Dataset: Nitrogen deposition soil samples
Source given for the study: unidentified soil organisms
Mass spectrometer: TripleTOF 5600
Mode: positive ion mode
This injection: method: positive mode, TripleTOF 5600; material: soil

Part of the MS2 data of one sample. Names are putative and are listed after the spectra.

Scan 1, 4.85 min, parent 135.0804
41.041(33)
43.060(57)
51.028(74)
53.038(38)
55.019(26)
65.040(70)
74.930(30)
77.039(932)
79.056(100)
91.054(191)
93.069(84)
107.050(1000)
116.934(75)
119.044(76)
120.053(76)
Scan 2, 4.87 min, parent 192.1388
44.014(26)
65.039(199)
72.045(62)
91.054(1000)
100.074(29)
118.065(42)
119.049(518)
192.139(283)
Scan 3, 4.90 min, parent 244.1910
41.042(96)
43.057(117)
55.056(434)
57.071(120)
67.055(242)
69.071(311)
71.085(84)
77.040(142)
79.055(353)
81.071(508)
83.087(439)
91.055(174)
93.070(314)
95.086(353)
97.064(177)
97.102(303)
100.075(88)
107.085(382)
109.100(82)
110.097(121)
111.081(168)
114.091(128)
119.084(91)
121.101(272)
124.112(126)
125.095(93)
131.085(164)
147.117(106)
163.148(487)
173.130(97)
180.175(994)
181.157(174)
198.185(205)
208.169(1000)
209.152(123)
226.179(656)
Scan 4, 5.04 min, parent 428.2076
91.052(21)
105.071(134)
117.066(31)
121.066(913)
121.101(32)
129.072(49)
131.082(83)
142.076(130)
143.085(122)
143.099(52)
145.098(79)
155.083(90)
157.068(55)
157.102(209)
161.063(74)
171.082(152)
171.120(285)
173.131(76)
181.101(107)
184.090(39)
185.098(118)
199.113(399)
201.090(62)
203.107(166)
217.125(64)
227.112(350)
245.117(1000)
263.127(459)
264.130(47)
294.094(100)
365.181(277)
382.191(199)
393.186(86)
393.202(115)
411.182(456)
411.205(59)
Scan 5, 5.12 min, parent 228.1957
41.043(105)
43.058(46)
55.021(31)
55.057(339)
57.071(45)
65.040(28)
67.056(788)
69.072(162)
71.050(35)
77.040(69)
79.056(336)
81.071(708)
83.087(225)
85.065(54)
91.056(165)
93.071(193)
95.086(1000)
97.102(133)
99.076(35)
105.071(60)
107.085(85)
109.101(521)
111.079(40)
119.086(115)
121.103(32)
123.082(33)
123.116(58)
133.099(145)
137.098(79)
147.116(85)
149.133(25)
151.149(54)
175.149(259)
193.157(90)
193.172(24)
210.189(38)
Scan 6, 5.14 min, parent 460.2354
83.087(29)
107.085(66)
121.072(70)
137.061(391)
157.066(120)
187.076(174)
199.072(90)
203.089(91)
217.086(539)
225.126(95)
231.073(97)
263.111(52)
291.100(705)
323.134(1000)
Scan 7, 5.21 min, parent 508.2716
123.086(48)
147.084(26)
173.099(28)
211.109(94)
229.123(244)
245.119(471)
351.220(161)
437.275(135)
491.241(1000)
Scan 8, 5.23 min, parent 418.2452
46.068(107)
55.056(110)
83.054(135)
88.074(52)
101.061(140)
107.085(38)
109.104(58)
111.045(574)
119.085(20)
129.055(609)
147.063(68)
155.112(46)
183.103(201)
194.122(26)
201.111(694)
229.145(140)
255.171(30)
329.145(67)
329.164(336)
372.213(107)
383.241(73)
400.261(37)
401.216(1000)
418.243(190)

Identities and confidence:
1 (135.0804): Ion formula C9H11O+; adduct and structure open. Estimated probability 1.00.
Candidates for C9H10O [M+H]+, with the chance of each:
- anol, CC=Cc1ccc(O)cc1: 0.30
- none of these: 0.70
Fragment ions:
- 107.050 C7H7O+
- 93.069 C7H9+
- 91.054 C7H7+
- 77.039 C6H5+
- 65.040 C5H5+
2 (192.1388): Ion formula C12H18NO+; adduct and structure open. Likely class: Benzene and substituted derivatives.
Fragment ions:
- 192.139 precursor
- 119.049 C8H7O+
- 118.065 C8H8N+
- 91.054 C7H7+
- 72.045 C3H6NO+
- 65.039 C5H5+
3 (244.1910): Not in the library, but it fragments like Brassylic acid (O=C(O)CCCCCCCCCCCC(=O)O) offset by -0.9840 = +HN -O. Formula C13H25NO3, [M+H]+. Suggests O replaced by NH (such as acid to amide). The scaffold is a hypothesis.
Fragment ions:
- 226.179 C13H24NO2+
- 208.169 C13H22NO+
- 198.185 C12H24NO+
- 180.175 C12H22N+
- 163.148 C12H19+
- 147.117 C11H15+
- 131.085 C10H11+
- 125.095 C8H13O+
- 124.112 C8H14N+
- 121.101 C9H13+
- 114.091 C6H12NO+
- 111.081 C7H11O+
- 110.097 C7H12N+
- 109.100 C8H13+
- 107.085 C8H11+
- 100.075 C5H10NO+
- 97.102 C7H13+
- 97.064 C6H9O+
- 95.086 C7H11+
- 93.070 C7H9+
- 91.055 C7H7+
- 83.087 C6H11+
- 81.071 C6H9+
- 79.055 C6H7+
- 71.085 C5H11+
- 69.071 C5H9+
- 67.055 C5H7+
- 57.071 C4H9+
4 (428.2076): Ion formula C24H30NO6+; adduct and structure open.
Fragment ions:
- 411.182 C24H27O6+
- 263.127 C15H19O4+
- 245.117 C15H17O3+
- 203.107 C13H15O2+
- 201.090 C13H13O2+
- 199.113 C14H15O+
- 185.098 C13H13O+
- 181.101 C14H13+
- 171.082 C12H11O+
- 157.102 C12H13+
- 143.085 C11H11+
- 121.066 C8H9O+
- 105.071 C8H9+
5 (228.1957): Ion formula C13H26NO2+; adduct and structure open. Estimated probability 1.00.
Fragment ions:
- 175.149 C13H19+
- 151.149 C11H19+
- 147.116 C11H15+
- 123.116 C9H15+
- 119.086 C9H11+
- 111.079 C7H11O+
- 109.101 C8H13+
- 107.085 C8H11+
- 105.071 C8H9+
- 97.102 C7H13+
- 95.086 C7H11+
- 93.071 C7H9+
- 85.065 C5H9O+
- 83.087 C6H11+
- 81.071 C6H9+
- 77.040 C6H5+
- 57.071 C4H9+
6 (460.2354): Ion formula C25H34NO7+; adduct and structure open. Estimated probability 0.97.
Fragment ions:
- 263.111 C11H19O7+
- 225.126 C16H17O+
- 217.086 C13H13O3+
- 187.076 C12H11O2+
- 157.066 C11H9O+
- 137.061 C8H9O2+
- 107.085 C8H11+
7 (508.2716): Ion C30H38NO6+, likely [M+NH4]+ of C30H34O6; structure open. Likely class: Prenol lipids. Estimated probability 0.94.
Fragment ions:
- 491.241 C30H35O6+
- 245.119 C15H17O3+
- 229.123 C15H17O2+
8 (418.2452): Ion formula C20H36NO8+; adduct and structure open. Estimated probability 1.00.
Fragment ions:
- 418.243 precursor
- 401.216 C20H33O8+
- 229.145 C12H21O4+
- 201.111 C10H17O4+
- 183.103 C10H15O3+
- 129.055 C6H9O3+
- 111.045 C6H7O2+
- 101.061 C5H9O2+
- 55.056 C4H7+
